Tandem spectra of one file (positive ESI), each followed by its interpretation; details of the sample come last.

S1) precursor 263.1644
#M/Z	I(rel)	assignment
57.070	10	C4H9+
179.107	59	C11H15O2+ (loss of C5H8O)
207.101	100	C12H15O3+ (loss of C4H8)
208.105	6
235.169	22	C15H23O2+ (loss of CO)
263.164	30	precursor
-> Ion formula C16H23O3+; adduct and structure open. (p = 0.99). RT = 1039 s

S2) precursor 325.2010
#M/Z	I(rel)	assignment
173.096	11	C12H13O+
191.107	11	C12H15O2+
201.091	17
209.117	13	C12H17O3+
213.076	10	C10H13O5+
219.101	15
233.154	11	C15H21O2+ (loss of C3H8O3)
247.169	26	C16H23O2+ (loss of C2H6O3)
275.164	100	C17H23O3+ (loss of CH6O2)
293.175	9	C17H25O4+ (loss of CH4O)
-> C18H29O5+; most likely C18H28O5 as [M+H]+. No structure assigned. (p = 0.97). RT = 1039 s

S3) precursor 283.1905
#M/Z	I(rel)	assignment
57.070	14	C4H9+
111.044	14	C6H7O2+
139.039	22	C7H7O3+
167.107	59	C10H15O2+
181.123	11	C11H17O2+
195.102	100	C11H15O3+ (loss of C5H12O)
209.117	8	C12H17O3+ (loss of C4H10O)
227.083	18
237.185	96	C15H25O2+ (loss of CH2O2)
265.180	19	C16H25O3+ (loss of H2O)
-> C16H27O4+; most likely C16H26O4 as [M+H]+. No structure assigned. (p = 0.92). RT = 1040 s

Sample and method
Species: Ostreopsis
Instrument: LTQ Orbitrap Elite
Sample: extract: PPL solid phase extraction at pH 2; material: culture supernatant
Data set: Non-targted LC-MS/MS of Ostreopsis exometabolome from culture PPL extracts and PLTX standard
Tags: Ostreopsis, DOM, exometabolome
Accession: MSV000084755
